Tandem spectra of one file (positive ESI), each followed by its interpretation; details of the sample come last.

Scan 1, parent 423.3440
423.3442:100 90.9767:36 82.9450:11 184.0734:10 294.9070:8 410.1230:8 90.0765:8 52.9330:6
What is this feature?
No annotation. It comes off at 8.5 min.

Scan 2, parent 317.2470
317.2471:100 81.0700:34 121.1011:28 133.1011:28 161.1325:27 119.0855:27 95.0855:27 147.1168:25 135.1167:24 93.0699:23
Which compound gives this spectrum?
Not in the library, but it fragments like FA 20:5 ethyl ester offset by -14.0157 = -CH2. Ion C21H33O2+, neutral C21H32O2. Probably one CH2 fewer (demethylated form or lower homolog); the site is not known. It comes off at 8.4 min.
Annotated peaks: 81.0700 C6H9+ | 93.0699 C7H9+ | 95.0855 C7H11+ | 119.0855 C9H11+ | 121.1011 C9H13+ | 133.1011 C10H13+ | 135.1167 C10H15+ | 147.1168 C11H15+ | 161.1325 C12H17+ | 317.2471 C21H33O2+ precursor

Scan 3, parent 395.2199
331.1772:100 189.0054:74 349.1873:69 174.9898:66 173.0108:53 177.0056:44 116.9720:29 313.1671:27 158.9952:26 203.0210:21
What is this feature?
No confident match or formula. It comes off at 8.3 min.

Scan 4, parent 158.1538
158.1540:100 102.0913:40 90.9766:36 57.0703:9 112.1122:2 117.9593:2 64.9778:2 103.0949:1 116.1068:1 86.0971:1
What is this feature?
C9H20NO+; most likely C9H19NO as [M+H]+. No structure assigned. Confidence 0.90. It comes off at 8.7 min.
Annotated peaks: 57.0703 C4H9+ | 102.0913 C5H12NO+ | 112.1122 C7H14N+ | 158.1540 C9H20NO+ precursor

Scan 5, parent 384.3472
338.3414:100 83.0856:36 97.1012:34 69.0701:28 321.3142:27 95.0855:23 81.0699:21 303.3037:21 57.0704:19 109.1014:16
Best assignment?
C23H46NO3+; most likely C23H45NO3 as [M+H]+. No structure assigned. Confidence 0.98. It comes off at 8.4 min.
Annotated peaks: 57.0704 C4H9+ | 69.0701 C5H9+ | 81.0699 C6H9+ | 83.0856 C6H11+ | 95.0855 C7H11+ | 97.1012 C7H13+ | 109.1014 C8H13+ | 303.3037 C22H39+ | 321.3142 C22H41O+ | 338.3414 C22H44NO+

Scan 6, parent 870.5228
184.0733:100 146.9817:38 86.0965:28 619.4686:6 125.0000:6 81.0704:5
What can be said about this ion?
Unassigned. It comes off at 8.3 min.

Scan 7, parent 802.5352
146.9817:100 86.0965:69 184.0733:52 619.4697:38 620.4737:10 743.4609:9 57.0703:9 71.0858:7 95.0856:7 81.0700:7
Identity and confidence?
Composition C44H78NNaO8P+; not identified further. Class: Glycerophospholipids. Confidence 0.97. It comes off at 9.2 min.
Annotated peaks: 57.0703 C4H9+ | 71.0858 C5H11+ | 81.0700 C6H9+ | 86.0965 C5H12N+ | 95.0856 C7H11+ | 146.9817 C2H5NaO4P+ | 743.4609 C41H69NaO8P+

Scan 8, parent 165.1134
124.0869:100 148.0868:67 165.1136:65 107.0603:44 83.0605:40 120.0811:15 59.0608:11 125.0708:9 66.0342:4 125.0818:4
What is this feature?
Composition C8H13N4+; not identified further. Confidence 1.00. It comes off at 9.1 min.
Annotated peaks: 59.0608 C2H7N2+ | 83.0605 C4H7N2+ | 107.0603 C6H7N2+ | 124.0869 C6H10N3+ | 148.0868 C8H10N3+ | 165.1136 C8H13N4+ precursor

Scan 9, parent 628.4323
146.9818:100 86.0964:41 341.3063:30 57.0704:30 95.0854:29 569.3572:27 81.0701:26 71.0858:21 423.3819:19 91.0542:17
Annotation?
C32H64NNaO7P+; most likely C32H64NO7P as [M+Na]+. No structure assigned. Confidence 0.93. It comes off at 8.3 min.
Annotated peaks: 57.0704 C4H9+ | 71.0858 C5H11+ | 81.0701 C6H9+ | 86.0964 C5H12N+ | 91.0542 C7H7+ | 95.0854 C7H11+ | 146.9818 C2H5NaO4P+ | 341.3063 C21H41O3+ | 569.3572 C29H55NaO7P+

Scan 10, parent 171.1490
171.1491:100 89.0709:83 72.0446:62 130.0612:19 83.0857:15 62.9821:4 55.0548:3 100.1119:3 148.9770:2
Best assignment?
C9H19N2O+; most likely C9H18N2O as [M+H]+. No structure assigned. Confidence 0.94. It comes off at 8.5 min.
Annotated peaks: 72.0446 C3H6NO+ | 83.0857 C6H11+ | 89.0709 C3H9N2O+ | 171.1491 C9H19N2O+ precursor

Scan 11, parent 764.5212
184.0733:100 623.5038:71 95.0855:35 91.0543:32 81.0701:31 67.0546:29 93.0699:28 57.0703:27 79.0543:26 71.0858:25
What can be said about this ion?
Composition C43H75NO8P+; not identified further. Confidence 1.00. It comes off at 8.7 min.
Annotated peaks: 57.0703 C4H9+ | 67.0546 C5H7+ | 71.0858 C5H11+ | 79.0543 C6H7+ | 81.0701 C6H9+ | 91.0543 C7H7+ | 93.0699 C7H9+ | 95.0855 C7H11+ | 184.0733 C5H15NO4P+ | 623.5038 C41H67O4+

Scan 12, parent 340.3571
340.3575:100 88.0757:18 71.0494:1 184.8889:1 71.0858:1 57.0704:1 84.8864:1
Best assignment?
C22H46NO+; most likely C22H45NO as [M+H]+. No structure assigned. Confidence 0.99. It comes off at 9.3 min.
Annotated peaks: 57.0704 C4H9+ | 71.0494 C4H7O+ | 71.0858 C5H11+ | 88.0757 C4H10NO+ | 340.3575 C22H46NO+ precursor
Possible structures for C22H45NO [M+H]+ (probability): N-octadecylbutanamide, CCCCCCCCCCCCCCCCCCNC(=O)CCC (47%) | 2-methyl-N-octadecylpropanamide, CCCCCCCCCCCCCCCCCCNC(=O)C(C)C (4%) | something else (49%)

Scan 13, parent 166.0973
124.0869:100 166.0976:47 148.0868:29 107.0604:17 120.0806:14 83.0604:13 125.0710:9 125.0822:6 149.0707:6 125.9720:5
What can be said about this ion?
C8H12N3O+; most likely C8H11N3O as [M+H]+. No structure assigned. Confidence 0.97. It comes off at 9.3 min.
Annotated peaks: 83.0604 C4H7N2+ | 107.0604 C6H7N2+ | 124.0869 C6H10N3+ | 125.0710 C6H9N2O+ | 148.0868 C8H10N3+ | 149.0707 C8H9N2O+ | 166.0976 C8H12N3O+ precursor

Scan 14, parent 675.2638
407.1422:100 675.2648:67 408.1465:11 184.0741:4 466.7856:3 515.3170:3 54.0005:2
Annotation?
Not annotated. It comes off at 8.7 min.

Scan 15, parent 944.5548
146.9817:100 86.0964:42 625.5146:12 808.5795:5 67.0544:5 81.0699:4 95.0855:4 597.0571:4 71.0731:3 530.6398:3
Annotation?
Unassigned. It comes off at 8.5 min.

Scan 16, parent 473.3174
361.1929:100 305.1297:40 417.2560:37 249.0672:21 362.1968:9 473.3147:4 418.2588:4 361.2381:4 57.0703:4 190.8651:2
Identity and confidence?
C29H46O3P+; most likely C29H45O3P as [M+H]+. No structure assigned. Confidence 0.93. It comes off at 9.1 min.
Annotated peaks: 249.0672 C13H14O3P+ | 305.1297 C17H22O3P+ | 361.1929 C21H30O3P+ | 417.2560 C25H38O3P+ | 473.3147 C29H46O3P+ precursor
Possible structures for C29H45O3P [M+H]+ (probability): CC(C)(C)c1ccc(OP(C)(=O)Oc2ccc(C(C)(C)C)cc2C(C)(C)C)c(C(C)(C)C)c1 (25%) | bis(2,4-ditert-butylphenyl) methyl phosphite, COP(Oc1ccc(C(C)(C)C)cc1C(C)(C)C)Oc1ccc(C(C)(C)C)cc1C(C)(C)C (14%) | Cc1cc(C(C)(C)C)c(OP(O)Oc2ccc(C(C)(C)C)cc2C(C)(C)C)c(C(C)(C)C)c1 (11%) | something else (50%)

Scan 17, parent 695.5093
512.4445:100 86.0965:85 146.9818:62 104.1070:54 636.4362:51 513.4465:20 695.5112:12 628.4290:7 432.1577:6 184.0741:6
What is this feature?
C37H73N2NaO6P+; most likely C37H73N2O6P as [M+Na]+. No structure assigned. Class: Sphingolipids. Confidence 0.96. It comes off at 8.4 min.
Annotated peaks: 86.0965 C5H12N+ | 104.1070 C5H14NO+ | 146.9818 C2H5NaO4P+ | 636.4362 C34H64NNaO6P+ | 695.5112 C37H73N2NaO6P+ precursor

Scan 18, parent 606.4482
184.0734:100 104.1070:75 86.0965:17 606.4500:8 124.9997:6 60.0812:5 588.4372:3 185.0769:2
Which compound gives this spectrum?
LPC 24:1, C32H64NO7P, [M+H]+; lysophosphatidylcholine by its class-specific fragments. The chain is known only by its carbons and double bonds. It comes off at 8.4 min.
Annotated peaks: 60.0812 C3H10N+ | 86.0965 C5H12N+ | 104.1070 C5H14NO+ | 124.9997 C2H6O4P+ | 184.0734 C5H15NO4P+ | 606.4500 C32H65NO7P+ precursor

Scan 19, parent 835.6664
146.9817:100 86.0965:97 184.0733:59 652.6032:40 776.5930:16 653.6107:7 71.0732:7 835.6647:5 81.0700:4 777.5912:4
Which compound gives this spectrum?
C47H93N2NaO6P+; most likely C47H93N2O6P as [M+Na]+. No structure assigned. Confidence 0.98. It comes off at 8.8 min.
Annotated peaks: 81.0700 C6H9+ | 86.0965 C5H12N+ | 146.9817 C2H5NaO4P+ | 776.5930 C44H84NNaO6P+ | 777.5912 C43H83N2NaO6P+ | 835.6647 C47H93N2NaO6P+ precursor

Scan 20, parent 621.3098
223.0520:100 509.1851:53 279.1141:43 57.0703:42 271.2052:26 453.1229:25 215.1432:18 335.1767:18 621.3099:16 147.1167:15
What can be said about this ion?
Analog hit: Bis (2,4-di-tert-butylphenyl) pentaerythritol diphosphite | CC(C)(C)c1ccc(OP2OCC3(CO2)COP(Oc2ccc(C(C)(C)C)cc2C(C)(C)C)OC3)c(C(C)(C)C)c1 | [M+H]+ | delta +15.9949 | +O. Likely C33H50O7P2, observed as [M+H]+. Treat the relationship as a lead only. It comes off at 9.1 min.
Annotated peaks: 57.0703 C4H9+ | 147.1167 C11H15+ | 215.1432 C15H19O+ | 223.0520 C11H12O3P+ | 271.2052 C19H27O+ | 279.1141 C15H20O3P+ | 335.1767 C19H28O3P+ | 453.1229 C21H27O7P2+ | 509.1851 C25H35O7P2+ | 621.3099 C33H51O7P2+ precursor

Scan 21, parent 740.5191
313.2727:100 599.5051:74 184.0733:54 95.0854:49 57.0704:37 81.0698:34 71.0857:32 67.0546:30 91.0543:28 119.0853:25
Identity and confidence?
Composition C41H75NO8P+; not identified further. Confidence 1.00. It comes off at 9.1 min.
Annotated peaks: 57.0704 C4H9+ | 67.0546 C5H7+ | 71.0857 C5H11+ | 81.0698 C6H9+ | 91.0543 C7H7+ | 95.0854 C7H11+ | 119.0853 C9H11+ | 184.0733 C5H15NO4P+ | 313.2727 C19H37O3+ | 599.5051 C39H67O4+

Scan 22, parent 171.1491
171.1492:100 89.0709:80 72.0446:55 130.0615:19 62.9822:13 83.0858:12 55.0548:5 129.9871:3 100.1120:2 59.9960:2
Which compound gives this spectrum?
C9H19N2O+; most likely C9H18N2O as [M+H]+. No structure assigned. Confidence 0.94. It comes off at 9.1 min.
Annotated peaks: 55.0548 C4H7+ | 72.0446 C3H6NO+ | 83.0858 C6H11+ | 89.0709 C3H9N2O+ | 171.1492 C9H19N2O+ precursor

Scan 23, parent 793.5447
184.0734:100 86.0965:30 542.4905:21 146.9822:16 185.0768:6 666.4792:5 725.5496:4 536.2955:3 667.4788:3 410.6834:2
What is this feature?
No confident match or formula. It comes off at 8.6 min.

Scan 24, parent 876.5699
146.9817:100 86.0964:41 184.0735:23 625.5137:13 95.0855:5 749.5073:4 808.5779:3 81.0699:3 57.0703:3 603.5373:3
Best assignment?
Not annotated. It comes off at 9.1 min.

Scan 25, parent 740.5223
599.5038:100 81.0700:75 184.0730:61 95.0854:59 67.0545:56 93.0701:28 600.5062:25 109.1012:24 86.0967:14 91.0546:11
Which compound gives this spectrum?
Composition C41H75NO8P+; not identified further. Confidence 1.00. It comes off at 8.5 min.
Annotated peaks: 67.0545 C5H7+ | 81.0700 C6H9+ | 86.0967 C5H12N+ | 91.0546 C7H7+ | 93.0701 C7H9+ | 95.0854 C7H11+ | 109.1012 C8H13+ | 184.0730 C5H15NO4P+ | 599.5038 C39H67O4+

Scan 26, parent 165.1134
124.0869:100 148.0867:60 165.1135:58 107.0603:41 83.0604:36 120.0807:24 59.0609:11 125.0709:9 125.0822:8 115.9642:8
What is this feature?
Composition C8H13N4+; not identified further. Confidence 1.00. It comes off at 8.6 min.
Annotated peaks: 59.0609 C2H7N2+ | 83.0604 C4H7N2+ | 107.0603 C6H7N2+ | 124.0869 C6H10N3+ | 125.0822 C5H9N4+ | 148.0867 C8H10N3+ | 165.1135 C8H13N4+ precursor

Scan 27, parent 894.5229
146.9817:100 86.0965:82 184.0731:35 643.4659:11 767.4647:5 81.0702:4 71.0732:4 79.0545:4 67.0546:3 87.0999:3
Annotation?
No annotation. It comes off at 8.3 min.

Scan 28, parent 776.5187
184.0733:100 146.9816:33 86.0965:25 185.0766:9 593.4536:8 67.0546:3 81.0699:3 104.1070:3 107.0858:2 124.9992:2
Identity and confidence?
Composition C42H76NNaO8P+; not identified further. Confidence 0.99. It comes off at 8.4 min.
Annotated peaks: 86.0965 C5H12N+ | 146.9816 C2H5NaO4P+

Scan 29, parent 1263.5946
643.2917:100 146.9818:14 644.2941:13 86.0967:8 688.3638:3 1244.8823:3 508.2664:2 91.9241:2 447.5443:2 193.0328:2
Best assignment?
Not annotated. It comes off at 9.1 min.

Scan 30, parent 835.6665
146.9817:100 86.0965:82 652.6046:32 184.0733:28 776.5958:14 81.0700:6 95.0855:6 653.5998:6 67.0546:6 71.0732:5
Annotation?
C47H93N2NaO6P+; most likely C47H93N2O6P as [M+Na]+. No structure assigned. Confidence 0.97. It comes off at 8.3 min.
Annotated peaks: 67.0546 C5H7+ | 81.0700 C6H9+ | 86.0965 C5H12N+ | 95.0855 C7H11+ | 146.9817 C2H5NaO4P+ | 652.6046 C44H78NO2+ | 776.5958 C44H84NNaO6P+

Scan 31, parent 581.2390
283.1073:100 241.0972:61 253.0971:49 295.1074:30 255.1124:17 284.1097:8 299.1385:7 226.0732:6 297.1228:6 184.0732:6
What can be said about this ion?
Unknown. It comes off at 8.8 min.

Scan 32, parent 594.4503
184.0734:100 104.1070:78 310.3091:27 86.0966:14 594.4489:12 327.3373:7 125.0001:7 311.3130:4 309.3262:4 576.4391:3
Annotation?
lysophosphatidylcholine; LPC 23:0; C31H64NO7P; [M+H]+. It comes off at 8.7 min.
Annotated peaks: 86.0966 C5H12N+ | 104.1070 C5H14NO+ | 125.0001 C2H6O4P+ | 184.0734 C5H15NO4P+ | 310.3091 C20H40NO+ | 594.4489 C31H65NO7P+ precursor

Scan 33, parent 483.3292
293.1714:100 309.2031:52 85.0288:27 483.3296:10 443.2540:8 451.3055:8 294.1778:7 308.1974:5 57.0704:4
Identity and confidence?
No confident match or formula. It comes off at 8.2 min.

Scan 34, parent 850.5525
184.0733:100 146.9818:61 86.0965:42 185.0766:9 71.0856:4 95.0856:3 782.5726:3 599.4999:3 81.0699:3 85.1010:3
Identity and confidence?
Unknown. It comes off at 8.2 min.
